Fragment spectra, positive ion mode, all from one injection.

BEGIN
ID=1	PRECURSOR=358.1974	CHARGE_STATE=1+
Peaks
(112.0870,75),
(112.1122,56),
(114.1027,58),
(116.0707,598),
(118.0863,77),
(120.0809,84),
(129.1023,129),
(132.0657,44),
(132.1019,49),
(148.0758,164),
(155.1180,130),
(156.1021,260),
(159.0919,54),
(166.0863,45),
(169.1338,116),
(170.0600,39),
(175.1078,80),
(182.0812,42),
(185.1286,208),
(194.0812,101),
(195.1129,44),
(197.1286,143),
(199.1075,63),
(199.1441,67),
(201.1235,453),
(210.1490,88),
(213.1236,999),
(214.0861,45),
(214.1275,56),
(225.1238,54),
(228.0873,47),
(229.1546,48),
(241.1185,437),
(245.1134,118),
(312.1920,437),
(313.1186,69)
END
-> Likely formula C16H27N3O6 ([M+H]+, ion C16H28N3O6+). (p = 0.97). RT 152 s.
Peak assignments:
- 112.0870 C5H10N3+
- 112.1122 C7H14N+
- 114.1027 C5H12N3+
- 116.0707 C5H10NO2+
- 118.0863 C5H12NO2+
- 120.0809 C8H10N+
- 129.1023 C6H13N2O+
- 132.0657 C5H10NO3+
- 132.1019 C6H14NO2+
- 148.0758 C9H10NO+
- 155.1180 C8H15N2O+
- 156.1021 C8H14NO2+
- 159.0919 C10H11N2+
- 166.0863 C9H12NO2+
- 169.1338 C9H17N2O+
- 175.1078 C7H15N2O3+
- 182.0812 C9H12NO3+
- 185.1286 C9H17N2O2+
- 194.0812 C10H12NO3+
- 195.1129 C10H15N2O2+
- 197.1286 C10H17N2O2+
- 199.1075 C9H15N2O3+
- 199.1441 C10H19N2O2+
- 201.1235 C9H17N2O3+
- 210.1490 C12H20NO2+
- 213.1236 C10H17N2O3+
- 214.0861 C13H12NO2+
- 225.1238 C11H17N2O3+
- 228.0873 C10H14NO5+
- 229.1546 C11H21N2O3+
- 241.1185 C11H17N2O4+
- 245.1134 C10H17N2O5+
- 312.1920 C15H26N3O4+ (loss of CH2O2)

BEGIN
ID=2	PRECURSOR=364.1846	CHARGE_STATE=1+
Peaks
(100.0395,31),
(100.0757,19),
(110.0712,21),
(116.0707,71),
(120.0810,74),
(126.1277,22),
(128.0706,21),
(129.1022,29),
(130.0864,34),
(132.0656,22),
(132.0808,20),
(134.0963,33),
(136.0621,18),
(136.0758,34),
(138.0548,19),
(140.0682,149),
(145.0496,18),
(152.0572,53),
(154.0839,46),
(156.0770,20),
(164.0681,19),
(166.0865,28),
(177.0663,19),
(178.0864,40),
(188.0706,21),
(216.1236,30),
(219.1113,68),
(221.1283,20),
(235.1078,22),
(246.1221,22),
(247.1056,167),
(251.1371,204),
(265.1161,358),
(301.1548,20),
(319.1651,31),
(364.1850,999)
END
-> Likely formula C16H27N3O5 ([M+Na]+, ion C16H27N3NaO5+). (p = 0.93). RT 162 s.
Peak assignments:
- 100.0395 C4H6NO2+
- 100.0757 C5H10NO+
- 110.0712 C5H8N3+
- 116.0707 C5H10NO2+
- 120.0810 C8H10N+
- 126.1277 C8H16N+
- 128.0706 C6H10NO2+
- 129.1022 C6H13N2O+
- 130.0864 C6H12NO2+
- 132.0656 C5H10NO3+
- 132.0808 C9H10N+
- 134.0963 C9H12N+
- 136.0758 C8H10NO+
- 138.0548 C7H8NO2+
- 140.0682 C5H11NNaO2+
- 145.0496 C6H9O4+
- 154.0839 C6H13NNaO2+
- 156.0770 C6H10N3O2+
- 164.0681 C7H11NNaO2+
- 166.0865 C9H12NO2+
- 177.0663 C9H9N2O2+
- 178.0864 C10H12NO2+
- 188.0706 C11H10NO2+
- 216.1236 C10H18NO4+
- 219.1113 C10H16N2NaO2+
- 221.1283 C12H17N2O2+
- 235.1078 C12H15N2O3+
- 246.1221 C11H17N3NaO2+
- 247.1056 C11H16N2NaO3+
- 251.1371 C11H20N2NaO3+
- 265.1161 C11H18N2NaO4+ (loss of C5H9NO)
- 364.1850 precursor

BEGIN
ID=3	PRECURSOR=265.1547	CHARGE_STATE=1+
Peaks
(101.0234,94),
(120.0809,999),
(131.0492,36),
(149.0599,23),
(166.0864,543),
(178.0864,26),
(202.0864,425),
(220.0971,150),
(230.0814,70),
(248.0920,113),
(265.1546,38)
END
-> Likely formula C14H20N2O3 ([M+H]+, ion C14H21N2O3+). (p = 0.98). RT 163 s.
Chance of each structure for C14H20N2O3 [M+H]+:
- Valylphenylalanine, CC(C)C(N)C(=O)NC(Cc1ccccc1)C(=O)O: 14%
- 2-(5-aminopentanoylamino)-3-phenylpropanoic acid, NCCCCC(=O)NC(Cc1ccccc1)C(=O)O: 4%
- not listed: 82%
Peak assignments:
- 101.0234 C4H5O3+
- 120.0809 C8H10N+
- 166.0864 C9H12NO2+ (loss of C5H9NO)
- 202.0864 C12H12NO2+ (loss of C2H9NO)
- 220.0971 C12H14NO3+ (loss of C2H7N)
- 265.1546 precursor

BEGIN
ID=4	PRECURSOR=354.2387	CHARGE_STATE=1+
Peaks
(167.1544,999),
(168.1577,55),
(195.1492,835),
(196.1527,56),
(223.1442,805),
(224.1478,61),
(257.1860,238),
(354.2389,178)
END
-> Likely formula C18H31N3O4 ([M+H]+, ion C18H32N3O4+). (p = 0.92). RT 164 s.
Peak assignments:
- 167.1544 C10H19N2+
- 195.1492 C11H19N2O+
- 223.1442 C12H19N2O2+
- 257.1860 C13H25N2O3+ (loss of C5H7NO)
- 354.2389 precursor

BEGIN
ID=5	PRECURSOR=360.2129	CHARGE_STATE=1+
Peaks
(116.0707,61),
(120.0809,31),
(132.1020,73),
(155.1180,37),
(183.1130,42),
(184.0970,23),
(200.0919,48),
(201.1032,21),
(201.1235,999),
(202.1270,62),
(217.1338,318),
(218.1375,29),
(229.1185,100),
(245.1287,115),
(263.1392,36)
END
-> Likely formula C16H29N3O6 ([M+H]+, ion C16H30N3O6+). (p = 0.99). RT 164 s.
Peak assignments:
- 116.0707 C5H10NO2+
- 132.1020 C6H14NO2+
- 183.1130 C9H15N2O2+
- 200.0919 C9H14NO4+
- 201.1235 C9H17N2O3+
- 217.1338 C13H17N2O+
- 229.1185 C10H17N2O4+
- 245.1287 C14H17N2O2+

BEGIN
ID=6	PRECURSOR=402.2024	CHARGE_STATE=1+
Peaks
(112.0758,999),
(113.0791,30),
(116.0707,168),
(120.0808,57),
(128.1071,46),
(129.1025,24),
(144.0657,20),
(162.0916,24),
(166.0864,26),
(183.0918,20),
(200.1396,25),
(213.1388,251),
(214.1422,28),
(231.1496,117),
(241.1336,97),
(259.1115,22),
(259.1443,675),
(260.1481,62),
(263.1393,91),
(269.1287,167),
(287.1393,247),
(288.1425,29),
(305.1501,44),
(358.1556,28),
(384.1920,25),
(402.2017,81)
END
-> Likely formula C21H27N3O5 ([M+H]+, ion C21H28N3O5+). (p = 0.95). RT 167 s.
Peak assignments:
- 112.0758 C6H10NO+
- 116.0707 C5H10NO2+
- 120.0808 C8H10N+
- 128.1071 C7H14NO+
- 213.1388 C14H17N2+
- 231.1496 C14H19N2O+
- 241.1336 C15H17N2O+
- 259.1443 C15H19N2O2+
- 263.1393 C14H19N2O3+
- 269.1287 C16H17N2O2+
- 287.1393 C16H19N2O3+
- 305.1501 C16H21N2O4+ (loss of C5H7NO)
- 402.2017 precursor

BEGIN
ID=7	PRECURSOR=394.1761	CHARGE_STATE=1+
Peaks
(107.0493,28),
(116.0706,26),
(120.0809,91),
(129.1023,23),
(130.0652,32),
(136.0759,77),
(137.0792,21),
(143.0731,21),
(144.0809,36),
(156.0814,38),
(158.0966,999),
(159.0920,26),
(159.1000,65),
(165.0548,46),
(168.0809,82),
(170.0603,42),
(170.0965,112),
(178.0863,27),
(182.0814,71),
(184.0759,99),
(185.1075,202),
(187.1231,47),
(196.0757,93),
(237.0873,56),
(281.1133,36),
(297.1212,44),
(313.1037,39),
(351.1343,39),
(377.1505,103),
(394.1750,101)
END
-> Likely formula C22H23N3O4 ([M+H]+, ion C22H24N3O4+). (p = 0.98). RT 169 s.
Chance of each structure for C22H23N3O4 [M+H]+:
- CC1NC(C(=O)NC(Cc2ccc(O)cc2)C(=O)O)Cc2c1[nH]c1ccccc21 (in silico): 16%
- not listed: 84%
Peak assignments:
- 120.0809 C8H10N+
- 136.0759 C8H10NO+
- 158.0966 C11H12N+
- 165.0548 C9H9O3+
- 168.0809 C12H10N+
- 170.0603 C11H8NO+
- 170.0965 C12H12N+
- 182.0814 C9H12NO3+
- 184.0759 C12H10NO+
- 185.1075 C12H13N2+
- 187.1231 C12H15N2+
- 196.0757 C13H10NO+
- 237.0873 C11H13N2O4+
- 377.1505 C22H21N2O4+ (loss of NH3)
- 394.1750 precursor

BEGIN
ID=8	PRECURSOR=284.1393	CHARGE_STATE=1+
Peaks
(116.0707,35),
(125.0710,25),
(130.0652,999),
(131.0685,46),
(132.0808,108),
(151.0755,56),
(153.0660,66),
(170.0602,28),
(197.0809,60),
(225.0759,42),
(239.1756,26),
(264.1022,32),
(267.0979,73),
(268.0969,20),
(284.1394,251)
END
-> Level 3: C16H17N3O2 | [M+H]+ | cyclo(L-Trp-L-Pro) or isomer | O=C1NC(Cc2c[nH]c3ccccc23)C(=O)N2CCCC12. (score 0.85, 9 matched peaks). RT 170 s.
Peak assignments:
- 125.0710 C6H9N2O+
- 130.0652 C9H8N+
- 132.0808 C9H10N+
- 153.0660 C7H9N2O2+
- 170.0602 C11H8NO+
- 284.1394 precursor

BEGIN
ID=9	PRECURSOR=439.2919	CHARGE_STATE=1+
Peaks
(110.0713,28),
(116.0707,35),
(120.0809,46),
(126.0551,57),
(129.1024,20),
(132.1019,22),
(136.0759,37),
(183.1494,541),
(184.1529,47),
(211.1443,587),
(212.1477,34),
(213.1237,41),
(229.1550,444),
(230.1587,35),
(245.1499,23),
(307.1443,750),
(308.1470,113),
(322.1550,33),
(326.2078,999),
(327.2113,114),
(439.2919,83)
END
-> Likely formula C22H38N4O5 ([M+H]+, ion C22H39N4O5+). (p = 0.96). RT 171 s.
Chance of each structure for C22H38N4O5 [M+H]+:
- CC(C)CC(N)C(=O)N1CCCC1C(=O)N1CCCC1C(=O)NC(CC(C)C)C(=O)O: 9%
- CCC(C)C(N)C(=O)N1CCCC1C(=O)N1CCCC1C(=O)NC(CC(C)C)C(=O)O (in silico): 7%
- CCC(C)C(NC(=O)C1CCCN1C(=O)C1CCCN1C(=O)C(N)CC(C)C)C(=O)O (in silico): 4%
- CCC(C)C(N)C(=O)N1CCCC1C(=O)N1CCCC1C(=O)NC(C(=O)O)C(C)CC (in silico): 4%
- not listed: 76%
Peak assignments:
- 120.0809 C8H10N+
- 126.0551 C6H8NO2+
- 183.1494 C10H19N2O+
- 211.1443 C11H19N2O2+
- 213.1237 C10H17N2O3+
- 229.1550 C11H21N2O3+
- 326.2078 C16H28N3O4+
- 439.2919 precursor

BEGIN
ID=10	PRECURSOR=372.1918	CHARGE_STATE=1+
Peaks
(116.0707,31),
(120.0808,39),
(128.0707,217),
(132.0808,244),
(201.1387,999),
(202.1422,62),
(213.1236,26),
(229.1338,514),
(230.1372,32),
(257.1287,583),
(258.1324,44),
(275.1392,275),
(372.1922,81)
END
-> Likely formula C20H25N3O4 ([M+H]+, ion C20H26N3O4+). (p = 0.98). RT 172 s.
Peak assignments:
- 128.0707 C6H10NO2+
- 132.0808 C9H10N+
- 201.1387 C13H17N2+
- 229.1338 C14H17N2O+
- 257.1287 C15H17N2O2+
- 275.1392 C15H19N2O3+ (loss of C5H7NO)
- 372.1922 precursor

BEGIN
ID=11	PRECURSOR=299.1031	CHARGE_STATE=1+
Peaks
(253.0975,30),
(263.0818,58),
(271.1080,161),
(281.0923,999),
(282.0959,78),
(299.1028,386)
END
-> Likely formula C16H14N2O4 ([M+H]+, ion C16H15N2O4+). (p = 0.95). RT 175 s.
Chance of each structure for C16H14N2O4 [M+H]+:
- O=C(O)CCCc1nc(C(=O)O)cc2c1[nH]c1ccccc12 (in silico): 17%
- not listed: 83%
Peak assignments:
- 263.0818 C16H11N2O2+ (loss of 2 H2O)
- 271.1080 C15H15N2O3+ (loss of CO)
- 281.0923 C16H13N2O3+ (loss of H2O)
- 299.1028 precursor

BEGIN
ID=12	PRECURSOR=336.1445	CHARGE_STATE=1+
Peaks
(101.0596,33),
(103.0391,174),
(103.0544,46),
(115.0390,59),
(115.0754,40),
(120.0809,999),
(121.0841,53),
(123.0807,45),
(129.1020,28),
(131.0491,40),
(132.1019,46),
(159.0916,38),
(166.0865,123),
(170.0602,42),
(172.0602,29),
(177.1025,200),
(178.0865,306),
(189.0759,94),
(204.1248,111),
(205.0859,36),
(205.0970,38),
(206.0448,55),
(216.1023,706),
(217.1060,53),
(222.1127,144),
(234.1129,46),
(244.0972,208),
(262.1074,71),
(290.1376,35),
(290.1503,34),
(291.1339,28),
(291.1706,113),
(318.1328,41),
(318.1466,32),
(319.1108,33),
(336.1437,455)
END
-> Likely formula C17H21NO6 ([M+H]+, ion C17H22NO6+). (p = 0.77). RT 175 s.
Peak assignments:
- 103.0391 C4H7O3+
- 103.0544 C8H7+
- 115.0390 C5H7O3+
- 115.0754 C6H11O2+
- 120.0809 C8H10N+
- 123.0807 C8H11O+
- 132.1019 C6H14NO2+
- 166.0865 C9H12NO2+
- 170.0602 C11H8NO+
- 178.0865 C10H12NO2+
- 189.0759 C8H13O5+
- 206.0448 C10H8NO4+
- 216.1023 C13H14NO2+
- 222.1127 C12H16NO3+
- 234.1129 C13H16NO3+
- 244.0972 C14H14NO3+ (loss of C3H8O3)
- 262.1074 C14H16NO4+ (loss of C3H6O2)
- 318.1328 C17H20NO5+ (loss of H2O)
- 336.1437 precursor

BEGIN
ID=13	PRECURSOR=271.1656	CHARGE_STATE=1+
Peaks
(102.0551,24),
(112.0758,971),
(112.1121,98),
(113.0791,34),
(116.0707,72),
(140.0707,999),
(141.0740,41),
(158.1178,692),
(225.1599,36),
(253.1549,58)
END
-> Likely formula C13H22N2O4 ([M+H]+, ion C13H23N2O4+). (p = 0.98). RT 176 s.
Peak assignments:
- 112.0758 C6H10NO+
- 112.1121 C7H14N+
- 116.0707 C5H10NO2+
- 140.0707 C7H10NO2+
- 158.1178 C8H16NO2+
- 253.1549 C13H21N2O3+ (loss of H2O)

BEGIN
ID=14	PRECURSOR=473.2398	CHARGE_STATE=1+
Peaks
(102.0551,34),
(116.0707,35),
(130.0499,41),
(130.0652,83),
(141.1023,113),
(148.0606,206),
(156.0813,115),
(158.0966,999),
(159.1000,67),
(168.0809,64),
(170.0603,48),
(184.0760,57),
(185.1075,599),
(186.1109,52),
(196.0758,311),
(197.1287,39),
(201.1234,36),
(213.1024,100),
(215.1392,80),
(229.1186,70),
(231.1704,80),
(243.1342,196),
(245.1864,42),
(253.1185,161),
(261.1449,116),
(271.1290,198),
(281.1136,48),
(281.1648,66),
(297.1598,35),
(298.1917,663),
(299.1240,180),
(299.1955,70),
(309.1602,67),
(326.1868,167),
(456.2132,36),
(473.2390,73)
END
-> Likely formula C24H32N4O6 ([M+H]+, ion C24H33N4O6+). (p = 0.98). RT 176 s.
Peak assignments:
- 130.0499 C5H8NO3+
- 130.0652 C9H8N+
- 141.1023 C7H13N2O+
- 148.0606 C5H10NO4+
- 156.0813 C11H10N+
- 158.0966 C11H12N+
- 168.0809 C12H10N+
- 170.0603 C11H8NO+
- 184.0760 C12H10NO+
- 185.1075 C12H13N2+
- 196.0758 C13H10NO+
- 213.1024 C13H13N2O+
- 215.1392 C10H19N2O3+
- 229.1186 C10H17N2O4+
- 231.1704 C11H23N2O3+
- 243.1342 C11H19N2O4+
- 245.1864 C12H25N2O3+
- 253.1185 C12H17N2O4+
- 261.1449 C11H21N2O5+
- 271.1290 C12H19N2O5+
- 281.1136 C13H17N2O5+
- 281.1648 C18H21N2O+
- 298.1917 C18H24N3O+
- 299.1240 C13H19N2O6+
- 309.1602 C19H21N2O2+
- 326.1868 C19H24N3O2+
- 473.2390 precursor

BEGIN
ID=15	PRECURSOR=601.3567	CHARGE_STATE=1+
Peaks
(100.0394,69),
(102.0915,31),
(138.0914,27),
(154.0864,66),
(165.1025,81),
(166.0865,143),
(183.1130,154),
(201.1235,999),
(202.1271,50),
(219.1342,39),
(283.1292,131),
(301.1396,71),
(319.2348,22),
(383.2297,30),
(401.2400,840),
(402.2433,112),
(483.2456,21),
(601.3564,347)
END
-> [M+H]+, C27H48N6O9, C1CC(=O)NCCCCCN(O)C(=O)CCC(=O)NCCCCCN(O)C(=O)CCC(=O)NCCCCCN(O)C1=O, deferrioxamine E [level 2] Regioisomers cannot be ruled out by MS2. RT 178 s.
Peak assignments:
- 100.0394 C4H6NO2+
- 102.0915 C5H12NO+
- 138.0914 C8H12NO+
- 154.0864 C8H12NO2+
- 165.1025 C9H13N2O+
- 166.0865 C9H12NO2+
- 183.1130 C9H15N2O2+
- 201.1235 C9H17N2O3+
- 219.1342 C9H19N2O4+
- 283.1292 C13H19N2O5+
- 301.1396 C13H21N2O6+
- 319.2348 C14H31N4O4+
- 383.2297 C18H31N4O5+
- 401.2400 C18H33N4O6+
- 483.2456 C22H35N4O8+
- 601.3564 precursor

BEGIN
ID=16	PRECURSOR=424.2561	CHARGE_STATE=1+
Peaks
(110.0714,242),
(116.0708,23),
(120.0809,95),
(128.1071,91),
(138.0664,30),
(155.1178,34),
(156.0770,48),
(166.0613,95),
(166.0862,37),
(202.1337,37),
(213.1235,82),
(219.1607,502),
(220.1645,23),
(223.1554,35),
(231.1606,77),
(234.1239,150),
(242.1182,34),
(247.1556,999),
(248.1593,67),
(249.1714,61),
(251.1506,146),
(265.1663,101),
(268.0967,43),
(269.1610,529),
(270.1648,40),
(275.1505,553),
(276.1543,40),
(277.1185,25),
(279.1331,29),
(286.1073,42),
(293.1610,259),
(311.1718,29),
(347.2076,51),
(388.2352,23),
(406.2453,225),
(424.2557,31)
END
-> Likely formula C20H33N5O5 ([M+H]+, ion C20H34N5O5+). (p = 0.95). RT 179 s.
Peak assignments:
- 110.0714 C5H8N3+
- 120.0809 C8H10N+
- 128.1071 C7H14NO+
- 156.0770 C6H10N3O2+
- 166.0613 C7H8N3O2+
- 213.1235 C10H17N2O3+
- 219.1607 C12H19N4+
- 231.1606 C13H19N4+
- 234.1239 C12H16N3O2+
- 247.1556 C13H19N4O+
- 249.1714 C13H21N4O+
- 251.1506 C12H19N4O2+
- 265.1663 C13H21N4O2+
- 269.1610 C12H21N4O3+
- 275.1505 C14H19N4O2+
- 293.1610 C14H21N4O3+
- 347.2076 C18H27N4O3+ (loss of C2H7NO2)
- 406.2453 C20H32N5O4+ (loss of H2O)
- 424.2557 precursor

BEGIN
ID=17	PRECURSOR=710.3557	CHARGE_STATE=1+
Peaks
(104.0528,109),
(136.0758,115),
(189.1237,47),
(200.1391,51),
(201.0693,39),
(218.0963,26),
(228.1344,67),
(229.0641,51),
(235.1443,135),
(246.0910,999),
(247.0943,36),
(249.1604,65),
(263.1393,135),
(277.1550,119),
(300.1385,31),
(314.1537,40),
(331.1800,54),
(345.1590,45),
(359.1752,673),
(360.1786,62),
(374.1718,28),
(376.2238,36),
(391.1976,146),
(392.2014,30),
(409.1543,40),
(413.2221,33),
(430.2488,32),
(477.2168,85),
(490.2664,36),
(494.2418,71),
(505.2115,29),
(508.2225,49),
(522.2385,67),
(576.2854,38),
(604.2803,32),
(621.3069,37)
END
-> Not annotated. RT 180 s.

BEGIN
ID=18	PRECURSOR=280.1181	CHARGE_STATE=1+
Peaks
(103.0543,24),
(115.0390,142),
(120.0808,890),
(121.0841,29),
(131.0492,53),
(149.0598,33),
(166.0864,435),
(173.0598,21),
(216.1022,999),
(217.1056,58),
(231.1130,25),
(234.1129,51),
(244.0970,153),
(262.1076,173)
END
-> Likely formula C14H17NO5 ([M+H]+, ion C14H18NO5+). (p = 1.00). RT 181 s.
Chance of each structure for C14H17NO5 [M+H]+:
- 5-[[(1S)-1-carboxy-2-phenylethyl]amino]-5-oxopentanoic acid, O=C(O)CCCC(=O)NC(Cc1ccccc1)C(=O)O: 14%
- CC(CC(=O)NC(Cc1ccccc1)C(=O)O)C(=O)O (in silico): 4%
- CC(CC(=O)O)C(=O)NC(Cc1ccccc1)C(=O)O (in silico): 4%
- not listed: 78%
Peak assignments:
- 115.0390 C5H7O3+
- 120.0808 C8H10N+
- 131.0492 C9H7O+
- 166.0864 C9H12NO2+
- 216.1022 C13H14NO2+ (loss of CH2O2 + H2O)
- 234.1129 C13H16NO3+ (loss of CH2O2)
- 244.0970 C14H14NO3+ (loss of 2 H2O)
- 262.1076 C14H16NO4+ (loss of H2O)

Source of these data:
Organism: Chitinophaga sp. YR573
MS platform: Q Exactive
Extract: methanol-water (1:1)
Material: culture supernatant
Medium: R2A
Strain: Chitinophaga sp. YR573
Method: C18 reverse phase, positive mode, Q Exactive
Data set: Populus trees 153 microbial isolates
Tags: Populus tree, Plant-microbiome
